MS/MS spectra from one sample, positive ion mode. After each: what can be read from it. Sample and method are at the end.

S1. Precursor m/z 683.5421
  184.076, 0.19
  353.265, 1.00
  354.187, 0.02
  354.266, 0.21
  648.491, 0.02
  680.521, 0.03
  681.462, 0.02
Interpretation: The ion is C38H76NaO8+. (p = 0.95). tR 7.1 min.
Assigned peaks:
- 353.265 = C19H38NaO4+

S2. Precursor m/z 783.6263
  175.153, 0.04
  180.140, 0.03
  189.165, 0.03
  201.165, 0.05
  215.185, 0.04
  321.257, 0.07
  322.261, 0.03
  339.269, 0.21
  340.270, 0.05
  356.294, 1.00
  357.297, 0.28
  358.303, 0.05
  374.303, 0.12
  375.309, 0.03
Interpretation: The ion is C48H83N2O6+. Likely class: Steroids and steroid derivatives. (p = 0.94). tR 5.1 min.
Chance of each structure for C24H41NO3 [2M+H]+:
- CC(CCC(N)=O)C1CCC2C3CC(O)C4CC(O)CCC4(C)C3CCC12C (in silico), p=17%
- CC(CCC(N)=O)C1CCC2C3C(O)CC4CC(O)CCC4(C)C3CCC12C, p=14%
- not listed, p=69%
Assigned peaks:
- 201.165 = C15H21+

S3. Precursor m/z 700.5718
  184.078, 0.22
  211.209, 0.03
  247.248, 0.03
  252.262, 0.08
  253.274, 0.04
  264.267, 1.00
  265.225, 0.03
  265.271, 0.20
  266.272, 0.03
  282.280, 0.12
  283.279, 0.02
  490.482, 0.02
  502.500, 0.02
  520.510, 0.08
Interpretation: Fragments are those of a hexosylceramide. Mass fits HexCer 18:1;O2/16:0, C40H77NO8, as [M+H]+. tR 8.6 min.
Assigned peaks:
- 520.510 = C34H66NO2+
- 282.280 = C18H36NO+
- 184.078 = C12H10NO+

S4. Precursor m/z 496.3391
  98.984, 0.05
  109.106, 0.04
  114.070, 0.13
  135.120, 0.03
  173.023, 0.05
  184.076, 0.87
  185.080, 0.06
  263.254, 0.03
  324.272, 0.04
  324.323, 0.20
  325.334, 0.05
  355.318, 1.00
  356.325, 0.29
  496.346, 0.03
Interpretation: The ion is C24H51NO7P+. Likely class: Glycerophospholipids. (p = 1.00). tR 6.6 min.
Assigned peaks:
- 496.346 = C24H51NO7P+ precursor
- 98.984 = H4O4P+

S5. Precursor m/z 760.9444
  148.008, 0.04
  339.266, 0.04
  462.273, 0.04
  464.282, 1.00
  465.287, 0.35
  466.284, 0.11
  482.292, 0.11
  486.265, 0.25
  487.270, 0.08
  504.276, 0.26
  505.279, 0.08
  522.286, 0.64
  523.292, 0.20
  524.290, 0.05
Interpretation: No annotation. tR 4.5 min.

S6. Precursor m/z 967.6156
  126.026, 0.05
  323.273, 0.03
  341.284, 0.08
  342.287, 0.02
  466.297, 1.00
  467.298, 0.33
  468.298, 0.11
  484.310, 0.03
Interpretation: The ion is C52H91N2O10S2+. (p = 0.95). tR 5.3 min.
Assigned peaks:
- 466.297 = C29H40NO4+

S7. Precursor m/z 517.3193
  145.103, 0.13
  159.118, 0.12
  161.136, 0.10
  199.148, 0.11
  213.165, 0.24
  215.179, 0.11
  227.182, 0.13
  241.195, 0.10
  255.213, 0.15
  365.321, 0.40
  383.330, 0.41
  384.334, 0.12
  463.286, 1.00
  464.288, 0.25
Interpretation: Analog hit: 5beta-Cholestane-3alpha,7alpha,12alpha,26-tetrol | CC(CO)CCCC(C)C1CCC2C3C(O)CC4CC(O)CCC4(C)C3CC(O)C12C | [M+H]+ | delta +79.9568 | +O3S. That gives C27H48O7S ([M+H]+). The scaffold is a hypothesis. tR 5.4 min.
Assigned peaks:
- 463.286 = C27H43O4S+
- 255.213 = C19H27+
- 241.195 = C18H25+
- 227.182 = C17H23+
- 215.179 = C16H23+
- 213.165 = C16H21+
- 199.148 = C15H19+
- 161.136 = C9H21S+
- 159.118 = C12H15+
- 145.103 = C11H13+

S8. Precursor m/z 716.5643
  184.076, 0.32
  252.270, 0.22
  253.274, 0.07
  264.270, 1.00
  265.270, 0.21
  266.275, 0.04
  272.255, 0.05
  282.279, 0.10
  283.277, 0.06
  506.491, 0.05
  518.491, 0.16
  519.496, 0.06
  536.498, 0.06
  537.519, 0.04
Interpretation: [M+H]+ of C40H77NO9. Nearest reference: HexCer 34:1;O3; the fit is partial. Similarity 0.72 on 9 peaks. tR 8.5 min.
Assigned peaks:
- 282.279 = C18H36NO+
- 264.270 = C18H34N+
- 252.270 = C17H34N+
- 184.076 = C12H10NO+

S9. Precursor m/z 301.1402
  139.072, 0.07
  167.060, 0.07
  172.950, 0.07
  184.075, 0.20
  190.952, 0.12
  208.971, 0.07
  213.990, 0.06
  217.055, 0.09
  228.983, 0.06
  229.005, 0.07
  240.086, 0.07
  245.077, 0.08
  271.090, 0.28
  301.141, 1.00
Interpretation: No annotation. tR 6.3 min.

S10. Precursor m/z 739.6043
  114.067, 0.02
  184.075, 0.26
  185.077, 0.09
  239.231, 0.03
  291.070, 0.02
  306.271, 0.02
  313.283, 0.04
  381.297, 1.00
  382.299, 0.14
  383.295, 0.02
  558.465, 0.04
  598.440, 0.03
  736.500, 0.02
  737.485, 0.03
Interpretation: The ion is C42H84NaO8+. (p = 0.96). tR 7.7 min.
Assigned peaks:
- 381.297 = C21H42NaO4+

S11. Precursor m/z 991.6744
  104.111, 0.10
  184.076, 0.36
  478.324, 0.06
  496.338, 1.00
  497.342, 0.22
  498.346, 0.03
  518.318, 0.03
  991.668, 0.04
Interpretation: The ion is C48H101N2O14P2+. Likely class: Glycerophospholipids. (p = 0.98). tR 5.9 min.

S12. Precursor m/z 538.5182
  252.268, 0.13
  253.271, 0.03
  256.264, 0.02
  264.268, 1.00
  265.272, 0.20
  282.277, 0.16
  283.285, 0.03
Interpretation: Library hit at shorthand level: Cer 18:1;O2/16:0 | C34H67NO3 | [M+H]+. tR 9.3 min.
Assigned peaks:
- 264.268 = C18H34N+
- 256.264 = C16H34NO+
- 252.268 = C17H34N+

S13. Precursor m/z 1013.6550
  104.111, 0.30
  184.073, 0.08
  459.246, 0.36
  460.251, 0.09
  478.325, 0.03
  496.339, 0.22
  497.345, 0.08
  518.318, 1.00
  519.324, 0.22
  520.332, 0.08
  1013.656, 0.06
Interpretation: The ion is C48H100N2NaO14P2+. Likely class: Glycerophospholipids. (p = 0.99). tR 5.9 min.

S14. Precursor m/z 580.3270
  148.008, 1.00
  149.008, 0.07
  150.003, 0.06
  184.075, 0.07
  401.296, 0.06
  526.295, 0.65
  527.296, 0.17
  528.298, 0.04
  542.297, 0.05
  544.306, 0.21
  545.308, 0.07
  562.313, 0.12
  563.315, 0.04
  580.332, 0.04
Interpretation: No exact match. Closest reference: (((3a,7a,14a)-3,7,14-trihydroxy-24-oxocholan-24-yl)amino)ethanesulfonic acid, CC(CCC(=O)NCCS(=O)(=O)O)C1CCC2(O)C3C(O)CC4CC(O)CCC4(C)C3CCC12C ([M+Na]+ 538.2809), shifted by +42.0470 (+C3H6). So [M+Na]+ of C29H51NO7S. Treat the relationship as a lead only. tR 4.9 min.
Assigned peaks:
- 580.332 = C29H51NNaO7S+ precursor
- 148.008 = C4H6NO3S+

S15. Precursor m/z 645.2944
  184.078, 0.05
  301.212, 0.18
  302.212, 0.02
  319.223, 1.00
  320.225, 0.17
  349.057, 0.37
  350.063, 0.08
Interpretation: No annotation. tR 6.0 min.

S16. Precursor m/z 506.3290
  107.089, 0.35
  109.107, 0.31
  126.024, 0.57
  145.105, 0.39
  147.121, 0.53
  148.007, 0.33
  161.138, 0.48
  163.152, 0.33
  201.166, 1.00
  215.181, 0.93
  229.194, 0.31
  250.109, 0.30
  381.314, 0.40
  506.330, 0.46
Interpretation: C29H48NO4S+; most likely C29H51NO6S as [M+H-2H2O]+. No structure assigned. Likely class: Steroids and steroid derivatives. (p = 0.91). tR 5.4 min.
Chance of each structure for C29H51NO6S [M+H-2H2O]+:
- 3alpha,7alpha-dihydroxy-5beta-cholestan-26-oyl taurine, CC(CCCC(C)C1CCC2C3C(O)CC4CC(O)CCC4(C)C3CCC12C)C(=O)NCCS(=O)(=O)O, p=48%
- not listed, p=52%
Assigned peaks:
- 506.330 = C29H48NO4S+ precursor
- 250.109 = C13H16NO4+
- 215.181 = C16H23+
- 201.166 = C15H21+
- 161.138 = C9H21S+
- 148.007 = C4H6NO3S+
- 147.121 = C8H19S+
- 145.105 = C8H17S+

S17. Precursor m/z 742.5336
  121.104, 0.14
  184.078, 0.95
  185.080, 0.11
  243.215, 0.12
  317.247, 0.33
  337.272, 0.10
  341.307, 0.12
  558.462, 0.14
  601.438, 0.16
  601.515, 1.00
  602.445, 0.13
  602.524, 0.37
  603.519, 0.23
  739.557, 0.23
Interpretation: The ion is C41H77NO8P+. Likely class: Glycerophospholipids. (p = 0.96). tR 8.5 min.
Assigned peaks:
- 341.307 = C21H41O3+
- 317.247 = C21H33O2+
- 184.078 = C12H10NO+

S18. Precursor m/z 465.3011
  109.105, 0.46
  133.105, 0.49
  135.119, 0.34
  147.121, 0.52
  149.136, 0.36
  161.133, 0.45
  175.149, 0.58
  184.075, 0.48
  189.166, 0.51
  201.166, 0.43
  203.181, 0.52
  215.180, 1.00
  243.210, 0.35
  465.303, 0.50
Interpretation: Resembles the [M+H-2H2O]+ spectrum of 5beta-Cholestane-3alpha,7alpha,26-triol (CC(CO)CCCC(C)C1CCC2C3C(O)CC4CC(O)CCC4(C)C3CCC12C, m/z 385.3465); the precursor differs by +O3S. That gives C27H45O4S+. Probably sulfate added; the site is not known. Treat the relationship as a lead only. tR 6.0 min.
Assigned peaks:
- 465.303 = C27H45O4S+ precursor
- 243.210 = C18H27+
- 215.180 = C16H23+
- 203.181 = C15H23+
- 201.166 = C15H21+
- 189.166 = C14H21+
- 175.149 = C13H19+
- 161.133 = C12H17+
- 147.121 = C8H19S+
- 135.119 = C10H15+
- 133.105 = C7H17S+

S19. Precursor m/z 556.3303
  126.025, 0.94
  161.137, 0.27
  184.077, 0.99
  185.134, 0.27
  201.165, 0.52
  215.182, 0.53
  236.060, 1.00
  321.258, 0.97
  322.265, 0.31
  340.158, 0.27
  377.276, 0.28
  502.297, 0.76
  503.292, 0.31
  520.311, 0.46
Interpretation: The ion is best explained as C29H50NO7S+. tR 5.0 min.
Assigned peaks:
- 520.311 = C29H46NO5S+
- 377.276 = C20H41O4S+
- 340.158 = C17H26NO4S+
- 236.060 = C8H14NO5S+
- 215.182 = C16H23+
- 201.165 = C15H21+
- 185.134 = C14H17+
- 184.077 = C12H10NO+
- 161.137 = C9H21S+

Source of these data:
Source given for the study: animalia
Instrument: maXis
Preparation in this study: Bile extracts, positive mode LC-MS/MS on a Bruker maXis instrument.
Material: bile
Method: positive mode LC-MS/MS, maXis
Dataset: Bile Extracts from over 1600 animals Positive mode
Keywords: Bile Acids, Animals, Bile Salts
